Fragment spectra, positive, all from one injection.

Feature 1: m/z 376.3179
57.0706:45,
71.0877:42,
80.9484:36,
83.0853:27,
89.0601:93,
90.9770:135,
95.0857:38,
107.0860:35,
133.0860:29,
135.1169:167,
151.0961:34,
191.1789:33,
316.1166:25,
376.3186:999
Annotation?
Ion formula C22H43NNaO2+; adduct and structure open. This ion alone may not settle the call. Estimated probability 0.90. Retention time: 8.2 min.
Peaks:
  57.0706 C4H9+
  83.0853 C6H11+
  95.0857 C7H11+
  107.0860 C8H11+
  135.1169 C10H15+
  191.1789 C14H23+
  376.3186 precursor

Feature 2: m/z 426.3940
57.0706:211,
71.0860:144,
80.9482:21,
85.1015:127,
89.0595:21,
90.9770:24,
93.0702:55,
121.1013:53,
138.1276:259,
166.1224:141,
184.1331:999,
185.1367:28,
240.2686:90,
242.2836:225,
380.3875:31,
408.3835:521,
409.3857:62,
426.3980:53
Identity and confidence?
Likely formula C26H51NO3 ([M+H]+, ion C26H52NO3+). Class: Fatty Acyls. Estimated probability 0.89. Retention time: 8.7 min.
Peaks:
  57.0706 C4H9+
  71.0860 C5H11+
  85.1015 C6H13+
  93.0702 C7H9+
  121.1013 C9H13+
  138.1276 C9H16N+
  166.1224 C10H16NO+
  184.1331 C10H18NO2+
  240.2686 C16H34N+
  242.2836 C16H36N+
  408.3835 C26H50NO2+ (H2O lost)
  426.3980 precursor
Possible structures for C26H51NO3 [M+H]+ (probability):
  CCCCCCCCCCCCCCCCNC(=O)CCCCCCCCC(=O)O (in silico): 20%
  not listed: 80%

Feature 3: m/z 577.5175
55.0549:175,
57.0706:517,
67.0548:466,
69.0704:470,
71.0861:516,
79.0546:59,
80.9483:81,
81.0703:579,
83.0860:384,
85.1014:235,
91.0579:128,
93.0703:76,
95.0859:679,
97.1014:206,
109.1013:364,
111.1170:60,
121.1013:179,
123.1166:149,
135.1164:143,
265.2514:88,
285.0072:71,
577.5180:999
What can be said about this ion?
Ion formula C37H69O4+; adduct and structure open. Class: Glycerolipids. Estimated probability 1.00. Retention time: 9.0 min.
Peaks:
  55.0549 C4H7+
  57.0706 C4H9+
  67.0548 C5H7+
  69.0704 C5H9+
  71.0861 C5H11+
  79.0546 C6H7+
  81.0703 C6H9+
  83.0860 C6H11+
  85.1014 C6H13+
  93.0703 C7H9+
  95.0859 C7H11+
  97.1014 C7H13+
  109.1013 C8H13+
  111.1170 C8H15+
  121.1013 C9H13+
  123.1166 C9H15+
  135.1164 C10H15+
  577.5180 precursor

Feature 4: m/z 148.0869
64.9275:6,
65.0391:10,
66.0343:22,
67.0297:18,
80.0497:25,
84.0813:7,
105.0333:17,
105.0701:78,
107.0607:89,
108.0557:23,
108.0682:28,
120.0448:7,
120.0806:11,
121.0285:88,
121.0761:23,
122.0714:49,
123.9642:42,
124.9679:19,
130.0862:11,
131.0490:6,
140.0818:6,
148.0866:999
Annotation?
Ion formula C8H10N3+; adduct and structure open. Estimated probability 0.99. Retention time: 9.1 min.
Peaks:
  65.0391 C5H5+ (C3H5N3 lost)
  66.0343 C4H4N+ (C4H6N2 lost)
  67.0297 C3H3N2+ (C5H7N lost)
  80.0497 C5H6N+ (C3H4N2 lost)
  107.0607 C6H7N2+ (C2H3N lost)
  108.0557 C5H6N3+ (C3H4 lost)
  108.0682 C6H8N2+•
  121.0761 C7H9N2+ (HCN lost)
  122.0714 C6H8N3+ (C2H2 lost)
  148.0866 precursor

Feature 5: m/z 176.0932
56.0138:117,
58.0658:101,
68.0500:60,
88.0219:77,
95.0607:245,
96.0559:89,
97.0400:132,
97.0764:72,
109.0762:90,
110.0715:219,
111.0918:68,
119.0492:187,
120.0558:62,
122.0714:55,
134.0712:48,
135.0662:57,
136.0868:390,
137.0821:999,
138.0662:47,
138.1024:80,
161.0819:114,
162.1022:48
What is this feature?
Ion formula C8H10N5+; adduct and structure open. Estimated probability 0.92. Retention time: 9.7 min.
Peaks:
  68.0500 C4H6N+
  95.0607 C5H7N2+ (C3H3N3 lost)
  96.0559 C4H6N3+ (C4H4N2 lost)
  109.0762 C6H9N2+ (C2HN3 lost)
  110.0715 C5H8N3+ (C3H2N2 lost)
  120.0558 C6H6N3+ (C2H4N2 lost)
  122.0714 C6H8N3+ (C2H2N2 lost)
  134.0712 C7H8N3+ (CH2N2 lost)
  135.0662 C6H7N4+ (C2H3N lost)
  136.0868 C7H10N3+ (CN2 lost)
  137.0821 C6H9N4+ (C2HN lost)

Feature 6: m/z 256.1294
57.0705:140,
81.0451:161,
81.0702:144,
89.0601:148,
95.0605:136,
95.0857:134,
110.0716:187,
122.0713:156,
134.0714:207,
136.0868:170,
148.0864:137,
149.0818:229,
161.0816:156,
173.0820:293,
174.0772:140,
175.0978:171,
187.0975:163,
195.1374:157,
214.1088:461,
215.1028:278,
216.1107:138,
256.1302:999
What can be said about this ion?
Ion C11H18N3O4+; neutral C11H17N3O4, RDBE 5; structure open. Retention time: 10.2 min.
Peaks:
  57.0705 C4H9+
  81.0451 C4H5N2+
  81.0702 C6H9+
  89.0601 C4H9O2+
  95.0605 C5H7N2+
  95.0857 C7H11+
  110.0716 C5H8N3+
  122.0713 C6H8N3+
  134.0714 C7H8N3+
  136.0868 C7H10N3+
  148.0864 C8H10N3+
  149.0818 C6H13O4+
  161.0816 C7H13O4+ (C4H5N3 lost)
  173.0820 C8H13O4+ (C3H5N3 lost)
  174.0772 C7H12NO4+ (C4H6N2 lost)
  187.0975 C9H15O4+ (C2H3N3 lost)
  195.1374 C10H17N3O+•
  214.1088 C10H16NO4+ (CH2N2 lost)
  215.1028 C9H15N2O4+ (C2H3N lost)
  256.1302 precursor

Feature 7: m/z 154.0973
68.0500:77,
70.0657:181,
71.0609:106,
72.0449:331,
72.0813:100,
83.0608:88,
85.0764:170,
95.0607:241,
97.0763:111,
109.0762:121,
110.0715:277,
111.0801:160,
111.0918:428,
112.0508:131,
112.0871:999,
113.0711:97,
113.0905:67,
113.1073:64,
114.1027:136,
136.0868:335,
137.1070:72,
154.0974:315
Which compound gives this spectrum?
Likely formula C7H11N3O ([M+H]+, ion C7H12N3O+). Estimated probability 0.83. Retention time: 10.3 min.
Peaks:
  68.0500 C4H6N+ (C3H6N2O lost)
  70.0657 C4H8N+ (C3H4N2O lost)
  71.0609 C3H7N2+ (C4H5NO lost)
  72.0449 C3H6NO+ (C4H6N2 lost)
  72.0813 C4H10N+ (C3H2N2O lost)
  83.0608 C4H7N2+ (C3H5NO lost)
  85.0764 C4H9N2+ (C3H3NO lost)
  95.0607 C5H7N2+ (C2H5NO lost)
  97.0763 C5H9N2+ (C2H3NO lost)
  109.0762 C6H9N2+ (CH3NO lost)
  110.0715 C5H8N3+ (C2H4O lost)
  111.0918 C6H11N2+ (HNCO lost)
  112.0508 C4H6N3O+ (C3H6 lost)
  112.0871 C5H10N3+ (C2H2O lost)
  113.0711 C5H9N2O+ (C2H3N lost)
  136.0868 C7H10N3+ (H2O lost)
  154.0974 precursor
Possible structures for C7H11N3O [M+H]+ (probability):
  N-Acetylhistamine, CC(=O)NCCc1c[nH]cn1: 31%
  not listed: 69%

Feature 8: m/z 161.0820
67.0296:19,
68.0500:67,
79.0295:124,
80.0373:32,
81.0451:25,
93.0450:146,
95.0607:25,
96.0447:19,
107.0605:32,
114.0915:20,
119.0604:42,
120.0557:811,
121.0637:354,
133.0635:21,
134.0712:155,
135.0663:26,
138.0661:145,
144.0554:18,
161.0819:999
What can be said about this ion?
Ion formula C8H9N4+; adduct and structure open. Estimated probability 1.00. Retention time: 10.7 min.
Peaks:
  68.0500 C4H6N+ (C4H3N3 lost)
  79.0295 C4H3N2+ (C4H6N2 lost)
  93.0450 C5H5N2+ (C3H4N2 lost)
  119.0604 C7H7N2+ (CH2N2 lost)
  120.0557 C6H6N3+ (C2H3N lost)
  121.0637 C6H7N3+•
  134.0712 C7H8N3+ (HCN lost)
  161.0819 precursor

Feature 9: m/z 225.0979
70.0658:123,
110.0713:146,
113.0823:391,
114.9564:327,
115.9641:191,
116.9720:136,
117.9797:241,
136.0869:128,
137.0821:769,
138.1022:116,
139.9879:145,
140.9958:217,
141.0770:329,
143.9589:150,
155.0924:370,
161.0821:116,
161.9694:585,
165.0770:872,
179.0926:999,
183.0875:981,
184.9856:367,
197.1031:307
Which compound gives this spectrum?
Likely formula C9H12N4O3 ([M+H]+, ion C9H13N4O3+). Estimated probability 0.71. Retention time: 10.8 min.
Peaks:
  70.0658 C4H8N+
  110.0713 C5H8N3+
  113.0823 C4H9N4+
  136.0869 C7H10N3+ (C2H3NO3 lost)
  137.0821 C6H9N4+ (C3H4O3 lost)
  138.1022 C7H12N3+ (C2HNO3 lost)
  141.0770 C5H9N4O+ (C4H4O2 lost)
  155.0924 C6H11N4O+ (C3H2O2 lost)
  161.0821 C8H9N4+ (CH2O2 + H2O lost)
  165.0770 C7H9N4O+ (C2H4O2 lost)
  179.0926 C8H11N4O+ (CH2O2 lost)
  183.0875 C7H11N4O2+ (C2H2O lost)
  197.1031 C8H13N4O2+ (CO lost)

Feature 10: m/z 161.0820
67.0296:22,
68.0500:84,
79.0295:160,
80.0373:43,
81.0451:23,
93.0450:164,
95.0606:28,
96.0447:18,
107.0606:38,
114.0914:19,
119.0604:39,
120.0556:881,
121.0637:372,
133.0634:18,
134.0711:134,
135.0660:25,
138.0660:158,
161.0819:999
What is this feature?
Ion formula C8H9N4+; adduct and structure open. Estimated probability 1.00. Retention time: 11.7 min.
Peaks:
  68.0500 C4H6N+ (C4H3N3 lost)
  79.0295 C4H3N2+ (C4H6N2 lost)
  93.0450 C5H5N2+ (C3H4N2 lost)
  107.0606 C6H7N2+ (C2H2N2 lost)
  119.0604 C7H7N2+ (CH2N2 lost)
  120.0556 C6H6N3+ (C2H3N lost)
  121.0637 C6H7N3+•
  134.0711 C7H8N3+ (HCN lost)
  161.0819 precursor

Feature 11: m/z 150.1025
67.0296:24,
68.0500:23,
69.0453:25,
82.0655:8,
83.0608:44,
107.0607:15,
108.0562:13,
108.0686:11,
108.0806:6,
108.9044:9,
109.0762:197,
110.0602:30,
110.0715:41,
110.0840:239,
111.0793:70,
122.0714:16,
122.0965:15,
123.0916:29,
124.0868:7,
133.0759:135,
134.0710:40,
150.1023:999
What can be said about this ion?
Ion formula C8H12N3+; adduct and structure open. Estimated probability 1.00. Retention time: 12.1 min.
Peaks:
  67.0296 C3H3N2+ (C5H9N lost)
  68.0500 C4H6N+ (C4H6N2 lost)
  69.0453 C3H5N2+ (C5H7N lost)
  83.0608 C4H7N2+ (C4H5N lost)
  107.0607 C6H7N2+ (C2H5N lost)
  108.0562 C5H6N3+ (C3H6 lost)
  109.0762 C6H9N2+ (C2H3N lost)
  110.0715 C5H8N3+ (C3H4 lost)
  122.0714 C6H8N3+ (C2H4 lost)
  123.0916 C7H11N2+ (HCN lost)
  133.0759 C8H9N2+ (NH3 lost)
  134.0710 C7H8N3+ (CH4 lost)
  150.1023 precursor

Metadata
Acquired on: Q Exactive
Study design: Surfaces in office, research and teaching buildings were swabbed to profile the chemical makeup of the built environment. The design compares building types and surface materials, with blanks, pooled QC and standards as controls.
Run details: method: C18 positive ESI Q Exactive Plus; run type: standard
Project: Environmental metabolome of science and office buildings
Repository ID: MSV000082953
